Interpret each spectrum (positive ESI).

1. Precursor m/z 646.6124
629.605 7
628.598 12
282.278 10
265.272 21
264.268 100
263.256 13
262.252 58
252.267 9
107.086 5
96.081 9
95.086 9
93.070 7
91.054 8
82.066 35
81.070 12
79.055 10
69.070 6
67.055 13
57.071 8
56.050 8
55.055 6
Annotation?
[M+H]+ of Cer 42:3;O2, C42H79NO3 (rule-based lipid annotation). Sum composition; the individual chains are not resolved. RT 287 s.
Assigned peaks: 107.086 = C8H11+ | 96.081 = C6H10N+ | 95.086 = C7H11+ | 93.070 = C7H9+ | 91.054 = C7H7+ | 82.066 = C5H8N+ | 81.070 = C6H9+ | 79.055 = C6H7+ | 69.070 = C5H9+ | 67.055 = C5H7+ | 57.071 = C4H9+ | 56.050 = C3H6N+ | 55.055 = C4H7+

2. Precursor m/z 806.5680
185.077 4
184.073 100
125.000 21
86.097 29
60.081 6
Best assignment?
phosphatidylcholine; PC 38:6; C46H80NO8P; [M+H]+. Sum composition; the individual chains are not resolved. RT 287 s.
Assigned peaks: 184.073 = C5H15NO4P+ | 125.000 = C2H6O4P+ | 86.097 = C5H12N+ | 60.081 = C3H10N+

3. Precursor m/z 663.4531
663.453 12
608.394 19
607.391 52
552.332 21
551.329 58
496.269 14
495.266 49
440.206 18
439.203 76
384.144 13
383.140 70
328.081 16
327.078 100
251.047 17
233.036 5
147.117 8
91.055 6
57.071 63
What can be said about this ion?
Level 3: C42H63O4P | [M+H]+ | Tris(2,4-di-tert-butylphenyl)phosphate or isomer | CC(C)(C)c1ccc(OP(=O)(Oc2ccc(C(C)(C)C)cc2C(C)(C)C)Oc2ccc(C(C)(C)C)cc2C(C)(C)C)c(C(C)(C)C)c1. (Organic acids and derivatives / Organic phosphoric acids and derivatives). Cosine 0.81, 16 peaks. RT 288 s.
Assigned peaks: 663.453 = precursor | 607.391 = C38H56O4P+ | 551.329 = C34H48O4P+ | 495.266 = C30H40O4P+ | 439.203 = C26H32O4P+ | 383.140 = C22H24O4P+ | 327.078 = C18H16O4P+

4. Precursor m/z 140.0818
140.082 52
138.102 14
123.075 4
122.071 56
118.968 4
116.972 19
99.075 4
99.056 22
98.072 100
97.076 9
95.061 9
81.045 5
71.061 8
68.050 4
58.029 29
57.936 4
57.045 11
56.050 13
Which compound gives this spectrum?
Likely formula C6H9N3O ([M+H]+, ion C6H10N3O+). RT 288 s.
Assigned peaks: 140.082 = precursor | 122.071 = C6H8N3+ | 99.056 = C4H7N2O+ | 98.072 = C4H8N3+ | 97.076 = C5H9N2+ | 95.061 = C5H7N2+ | 81.045 = C4H5N2+ | 71.061 = C3H7N2+ | 68.050 = C4H6N+ | 58.029 = C2H4NO+ | 57.045 = C2H5N2+ | 56.050 = C3H6N+

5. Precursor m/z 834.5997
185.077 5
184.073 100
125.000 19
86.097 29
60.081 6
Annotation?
PC 40:6, C48H84NO8P, [M+H]+; phosphatidylcholine by its class-specific fragments. Sum composition; the individual chains are not resolved. RT 289 s.
Assigned peaks: 184.073 = C5H15NO4P+ | 125.000 = C2H6O4P+ | 86.097 = C5H12N+ | 60.081 = C3H10N+

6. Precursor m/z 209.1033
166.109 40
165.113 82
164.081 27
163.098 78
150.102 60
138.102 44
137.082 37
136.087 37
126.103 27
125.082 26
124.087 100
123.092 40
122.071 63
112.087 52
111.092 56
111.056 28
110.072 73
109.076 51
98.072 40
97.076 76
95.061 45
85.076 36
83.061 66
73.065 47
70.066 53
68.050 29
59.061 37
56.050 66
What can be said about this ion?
Best ion formula, uncertain: C9H13N4O2+. RT 289 s.
Assigned peaks: 165.113 = C8H13N4+ | 164.081 = C8H10N3O+ | 163.098 = C8H11N4+ | 150.102 = C8H12N3+ | 138.102 = C7H12N3+ | 137.082 = C6H9N4+ | 136.087 = C7H10N3+ | 126.103 = C6H12N3+ | 125.082 = C5H9N4+ | 124.087 = C6H10N3+ | 123.092 = C7H11N2+ | 122.071 = C6H8N3+ | 112.087 = C5H10N3+ | 111.092 = C6H11N2+ | 111.056 = C5H7N2O+ | 110.072 = C5H8N3+ | 109.076 = C6H9N2+ | 98.072 = C4H8N3+ | 97.076 = C5H9N2+ | 95.061 = C5H7N2+ | 85.076 = C4H9N2+ | 83.061 = C4H7N2+ | 73.065 = C4H9O+ | 70.066 = C4H8N+ | 68.050 = C4H6N+ | 59.061 = C2H7N2+ | 56.050 = C3H6N+

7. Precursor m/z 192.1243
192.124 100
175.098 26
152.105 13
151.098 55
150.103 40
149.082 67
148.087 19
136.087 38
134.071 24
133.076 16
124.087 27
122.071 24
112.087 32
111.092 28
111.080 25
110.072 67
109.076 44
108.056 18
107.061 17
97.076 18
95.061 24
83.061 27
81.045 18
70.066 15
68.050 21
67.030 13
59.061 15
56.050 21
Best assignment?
Best ion formula, uncertain: C9H14N5+. RT 290 s.
Assigned peaks: 192.124 = precursor | 175.098 = C9H11N4+ | 151.098 = C7H11N4+ | 150.103 = C8H12N3+ | 149.082 = C7H9N4+ | 148.087 = C8H10N3+ | 136.087 = C7H10N3+ | 134.071 = C7H8N3+ | 133.076 = C8H9N2+ | 124.087 = C6H10N3+ | 122.071 = C6H8N3+ | 112.087 = C5H10N3+ | 111.092 = C6H11N2+ | 110.072 = C5H8N3+ | 109.076 = C6H9N2+ | 108.056 = C5H6N3+ | 107.061 = C6H7N2+ | 97.076 = C5H9N2+ | 95.061 = C5H7N2+ | 83.061 = C4H7N2+ | 81.045 = C4H5N2+ | 70.066 = C4H8N+ | 68.050 = C4H6N+ | 67.030 = C3H3N2+ | 59.061 = C2H7N2+ | 56.050 = C3H6N+

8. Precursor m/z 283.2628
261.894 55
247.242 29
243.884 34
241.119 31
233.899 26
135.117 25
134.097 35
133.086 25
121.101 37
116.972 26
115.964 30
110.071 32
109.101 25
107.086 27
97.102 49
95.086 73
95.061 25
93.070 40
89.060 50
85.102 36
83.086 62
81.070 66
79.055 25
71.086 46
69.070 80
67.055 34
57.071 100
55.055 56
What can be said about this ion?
Composition C18H35O2+; not identified further. Class: Fatty Acyls. Possibly formed in the source. RT 290 s.
Assigned peaks: 247.242 = C18H31+ | 135.117 = C10H15+ | 121.101 = C9H13+ | 109.101 = C8H13+ | 107.086 = C8H11+ | 97.102 = C7H13+ | 95.086 = C7H11+ | 93.070 = C7H9+ | 85.102 = C6H13+ | 83.086 = C6H11+ | 81.070 = C6H9+ | 79.055 = C6H7+ | 71.086 = C5H11+ | 69.070 = C5H9+ | 67.055 = C5H7+ | 57.071 = C4H9+ | 55.055 = C4H7+

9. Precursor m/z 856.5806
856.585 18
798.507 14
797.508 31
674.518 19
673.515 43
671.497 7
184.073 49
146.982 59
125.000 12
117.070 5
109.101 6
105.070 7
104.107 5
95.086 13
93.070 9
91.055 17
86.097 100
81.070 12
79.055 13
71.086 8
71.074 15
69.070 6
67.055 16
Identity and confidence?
Likely formula C48H84NO8P ([M+Na]+, ion C48H84NNaO8P+). Class: Glycerophospholipids. RT 292 s.
Assigned peaks: 856.585 = precursor | 798.507 = C44H74NNaO8P+ | 797.508 = C45H75NaO8P+ | 146.982 = C2H5NaO4P+ | 117.070 = C9H9+ | 109.101 = C8H13+ | 105.070 = C8H9+ | 104.107 = C5H14NO+ | 95.086 = C7H11+ | 93.070 = C7H9+ | 91.055 = C7H7+ | 86.097 = C5H12N+ | 81.070 = C6H9+ | 79.055 = C6H7+ | 71.086 = C5H11+ | 69.070 = C5H9+ | 67.055 = C5H7+

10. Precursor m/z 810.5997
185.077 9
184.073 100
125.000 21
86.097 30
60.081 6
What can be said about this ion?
Level 3: PC 38:4 | C46H84NO8P | [M+H]+. RT 293 s.
Assigned peaks: 184.073 = C5H15NO4P+ | 125.000 = C2H6O4P+ | 86.097 = C5H12N+ | 60.081 = C3H10N+

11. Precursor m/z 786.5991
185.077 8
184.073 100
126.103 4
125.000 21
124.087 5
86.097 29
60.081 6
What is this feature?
[M+H]+ of PC 36:2, C44H84NO8P (rule-based lipid annotation). RT 293 s.
Assigned peaks: 184.073 = C5H15NO4P+ | 125.000 = C2H6O4P+ | 86.097 = C5H12N+ | 60.081 = C3H10N+

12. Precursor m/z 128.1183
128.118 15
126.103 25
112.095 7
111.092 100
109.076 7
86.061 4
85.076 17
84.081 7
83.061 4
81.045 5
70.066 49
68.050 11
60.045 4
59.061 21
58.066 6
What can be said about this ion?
Composition C6H14N3+; not identified further. RT 294 s.
Assigned peaks: 128.118 = precursor | 111.092 = C6H11N2+ | 85.076 = C4H9N2+ | 84.081 = C5H10N+ | 83.061 = C4H7N2+ | 70.066 = C4H8N+ | 68.050 = C4H6N+ | 59.061 = C2H7N2+ | 58.066 = C3H8N+

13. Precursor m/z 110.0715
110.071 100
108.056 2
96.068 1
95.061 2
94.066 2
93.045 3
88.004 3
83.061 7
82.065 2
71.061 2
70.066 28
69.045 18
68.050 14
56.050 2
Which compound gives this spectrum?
Composition C5H8N3+; not identified further. RT 295 s.
Assigned peaks: 110.071 = precursor | 93.045 = C5H5N2+ | 83.061 = C4H7N2+ | 71.061 = C3H7N2+ | 70.066 = C4H8N+ | 69.045 = C3H5N2+ | 68.050 = C4H6N+ | 56.050 = C3H6N+

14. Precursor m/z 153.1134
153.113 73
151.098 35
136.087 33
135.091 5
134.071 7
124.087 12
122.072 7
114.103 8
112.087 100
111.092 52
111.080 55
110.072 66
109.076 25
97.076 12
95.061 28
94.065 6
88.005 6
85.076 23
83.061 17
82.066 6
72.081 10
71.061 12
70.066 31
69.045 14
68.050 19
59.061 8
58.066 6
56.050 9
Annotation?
Composition C7H13N4+; not identified further. RT 295 s.
Assigned peaks: 153.113 = precursor | 136.087 = C7H10N3+ | 124.087 = C6H10N3+ | 122.072 = C6H8N3+ | 114.103 = C5H12N3+ | 112.087 = C5H10N3+ | 111.092 = C6H11N2+ | 110.072 = C5H8N3+ | 109.076 = C6H9N2+ | 97.076 = C5H9N2+ | 95.061 = C5H7N2+ | 94.065 = C6H8N+ | 85.076 = C4H9N2+ | 83.061 = C4H7N2+ | 82.066 = C5H8N+ | 72.081 = C4H10N+ | 71.061 = C3H7N2+ | 70.066 = C4H8N+ | 69.045 = C3H5N2+ | 68.050 = C4H6N+ | 59.061 = C2H7N2+ | 58.066 = C3H8N+ | 56.050 = C3H6N+

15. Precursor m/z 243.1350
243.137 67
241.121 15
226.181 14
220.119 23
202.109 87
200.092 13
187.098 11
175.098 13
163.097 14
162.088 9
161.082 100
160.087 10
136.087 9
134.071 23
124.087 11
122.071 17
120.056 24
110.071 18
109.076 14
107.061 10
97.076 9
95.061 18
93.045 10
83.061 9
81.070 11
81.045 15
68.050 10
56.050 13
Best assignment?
Composition C12H15N6+; not identified further. This ion alone may not settle the call. RT 295 s.
Assigned peaks: 243.137 = precursor | 202.109 = C10H12N5+ | 187.098 = C10H11N4+ | 175.098 = C9H11N4+ | 161.082 = C8H9N4+ | 160.087 = C9H10N3+ | 136.087 = C7H10N3+ | 134.071 = C7H8N3+ | 124.087 = C6H10N3+ | 122.071 = C6H8N3+ | 120.056 = C6H6N3+ | 110.071 = C5H8N3+ | 109.076 = C6H9N2+ | 107.061 = C6H7N2+ | 97.076 = C5H9N2+ | 95.061 = C5H7N2+ | 93.045 = C5H5N2+ | 83.061 = C4H7N2+ | 81.070 = C6H9+ | 81.045 = C4H5N2+ | 68.050 = C4H6N+ | 56.050 = C3H6N+

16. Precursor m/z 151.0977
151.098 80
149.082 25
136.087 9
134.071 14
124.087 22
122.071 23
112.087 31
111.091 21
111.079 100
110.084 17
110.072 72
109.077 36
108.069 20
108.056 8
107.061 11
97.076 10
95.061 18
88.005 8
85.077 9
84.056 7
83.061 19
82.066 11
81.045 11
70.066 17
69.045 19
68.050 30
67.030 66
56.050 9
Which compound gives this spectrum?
Composition C7H11N4+; not identified further. RT 295 s.
Assigned peaks: 151.098 = precursor | 134.071 = C7H8N3+ | 124.087 = C6H10N3+ | 122.071 = C6H8N3+ | 112.087 = C5H10N3+ | 111.091 = C6H11N2+ | 110.072 = C5H8N3+ | 109.077 = C6H9N2+ | 108.069 = C6H8N2+• | 108.056 = C5H6N3+ | 107.061 = C6H7N2+ | 97.076 = C5H9N2+ | 95.061 = C5H7N2+ | 85.077 = C4H9N2+ | 84.056 = C3H6N3+ | 83.061 = C4H7N2+ | 82.066 = C5H8N+ | 81.045 = C4H5N2+ | 70.066 = C4H8N+ | 69.045 = C3H5N2+ | 68.050 = C4H6N+ | 67.030 = C3H3N2+ | 56.050 = C3H6N+

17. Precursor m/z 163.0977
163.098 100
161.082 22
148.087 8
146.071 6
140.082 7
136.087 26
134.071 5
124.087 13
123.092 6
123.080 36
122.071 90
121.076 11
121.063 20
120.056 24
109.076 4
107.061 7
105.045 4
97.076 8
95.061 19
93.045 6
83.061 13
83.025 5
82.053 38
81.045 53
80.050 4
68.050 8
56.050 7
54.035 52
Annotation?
Composition C8H11N4+; not identified further. RT 296 s.
Assigned peaks: 163.098 = precursor | 146.071 = C8H8N3+ | 136.087 = C7H10N3+ | 134.071 = C7H8N3+ | 124.087 = C6H10N3+ | 123.092 = C7H11N2+ | 123.080 = C6H9N3+• | 122.071 = C6H8N3+ | 121.076 = C7H9N2+ | 121.063 = C6H7N3+• | 120.056 = C6H6N3+ | 109.076 = C6H9N2+ | 107.061 = C6H7N2+ | 105.045 = C6H5N2+ | 97.076 = C5H9N2+ | 95.061 = C5H7N2+ | 93.045 = C5H5N2+ | 83.061 = C4H7N2+ | 81.045 = C4H5N2+ | 80.050 = C5H6N+ | 68.050 = C4H6N+ | 56.050 = C3H6N+ | 54.035 = C3H4N+

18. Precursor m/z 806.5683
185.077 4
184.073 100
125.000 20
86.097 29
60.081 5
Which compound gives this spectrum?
[M+H]+ of PC 38:6, C46H80NO8P (rule-based lipid annotation). Sum composition; the individual chains are not resolved. RT 298 s.
Assigned peaks: 184.073 = C5H15NO4P+ | 125.000 = C2H6O4P+ | 86.097 = C5H12N+ | 60.081 = C3H10N+

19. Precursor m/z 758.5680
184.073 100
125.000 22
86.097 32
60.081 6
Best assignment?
PC 34:2, C42H80NO8P, [M+H]+; phosphatidylcholine by its class-specific fragments. RT 298 s.
Assigned peaks: 184.073 = C5H15NO4P+ | 125.000 = C2H6O4P+ | 86.097 = C5H12N+ | 60.081 = C3H10N+

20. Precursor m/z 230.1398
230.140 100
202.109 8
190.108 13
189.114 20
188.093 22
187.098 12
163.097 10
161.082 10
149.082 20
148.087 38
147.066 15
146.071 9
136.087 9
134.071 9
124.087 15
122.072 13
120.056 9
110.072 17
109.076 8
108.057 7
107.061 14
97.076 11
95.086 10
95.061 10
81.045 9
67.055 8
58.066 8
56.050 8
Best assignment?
Composition C12H16N5+; not identified further. This ion alone may not settle the call. RT 298 s.
Assigned peaks: 230.140 = precursor | 202.109 = C10H12N5+ | 189.114 = C10H13N4+ | 188.093 = C9H10N5+ | 187.098 = C10H11N4+ | 163.097 = C8H11N4+ | 161.082 = C8H9N4+ | 149.082 = C7H9N4+ | 148.087 = C8H10N3+ | 147.066 = C7H7N4+ | 146.071 = C8H8N3+ | 136.087 = C7H10N3+ | 134.071 = C7H8N3+ | 124.087 = C6H10N3+ | 122.072 = C6H8N3+ | 120.056 = C6H6N3+ | 110.072 = C5H8N3+ | 109.076 = C6H9N2+ | 108.057 = C5H6N3+ | 107.061 = C6H7N2+ | 97.076 = C5H9N2+ | 95.086 = C7H11+ | 95.061 = C5H7N2+ | 81.045 = C4H5N2+ | 67.055 = C5H7+ | 58.066 = C3H8N+ | 56.050 = C3H6N+

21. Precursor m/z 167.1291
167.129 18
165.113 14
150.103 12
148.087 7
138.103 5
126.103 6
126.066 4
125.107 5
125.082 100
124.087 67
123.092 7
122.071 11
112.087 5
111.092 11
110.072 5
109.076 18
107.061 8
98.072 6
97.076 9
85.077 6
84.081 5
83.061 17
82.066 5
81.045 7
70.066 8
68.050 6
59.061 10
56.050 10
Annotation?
Composition C8H15N4+; not identified further. RT 299 s.
Assigned peaks: 167.129 = precursor | 150.103 = C8H12N3+ | 138.103 = C7H12N3+ | 126.103 = C6H12N3+ | 125.107 = C7H13N2+ | 125.082 = C5H9N4+ | 124.087 = C6H10N3+ | 123.092 = C7H11N2+ | 122.071 = C6H8N3+ | 112.087 = C5H10N3+ | 111.092 = C6H11N2+ | 110.072 = C5H8N3+ | 109.076 = C6H9N2+ | 107.061 = C6H7N2+ | 98.072 = C4H8N3+ | 97.076 = C5H9N2+ | 85.077 = C4H9N2+ | 84.081 = C5H10N+ | 83.061 = C4H7N2+ | 82.066 = C5H8N+ | 81.045 = C4H5N2+ | 70.066 = C4H8N+ | 68.050 = C4H6N+ | 59.061 = C2H7N2+ | 56.050 = C3H6N+

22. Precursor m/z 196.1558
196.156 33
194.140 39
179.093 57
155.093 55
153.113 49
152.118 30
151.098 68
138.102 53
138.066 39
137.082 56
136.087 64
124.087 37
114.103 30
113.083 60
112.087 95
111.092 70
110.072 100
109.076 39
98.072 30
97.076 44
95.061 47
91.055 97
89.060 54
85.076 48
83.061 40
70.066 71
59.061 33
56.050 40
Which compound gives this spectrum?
Composition C9H18N5+; not identified further. This ion alone may not settle the call. RT 299 s.
Assigned peaks: 196.156 = precursor | 153.113 = C7H13N4+ | 152.118 = C8H14N3+ | 151.098 = C7H11N4+ | 138.102 = C7H12N3+ | 137.082 = C6H9N4+ | 136.087 = C7H10N3+ | 124.087 = C6H10N3+ | 114.103 = C5H12N3+ | 113.083 = C4H9N4+ | 112.087 = C5H10N3+ | 111.092 = C6H11N2+ | 110.072 = C5H8N3+ | 109.076 = C6H9N2+ | 98.072 = C4H8N3+ | 97.076 = C5H9N2+ | 95.061 = C5H7N2+ | 85.076 = C4H9N2+ | 83.061 = C4H7N2+ | 70.066 = C4H8N+ | 59.061 = C2H7N2+ | 56.050 = C3H6N+

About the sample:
Instrument: Q Exactive
Run details: method: C8 column, positive mode, Q Exactive; run type: pooled QC
Title: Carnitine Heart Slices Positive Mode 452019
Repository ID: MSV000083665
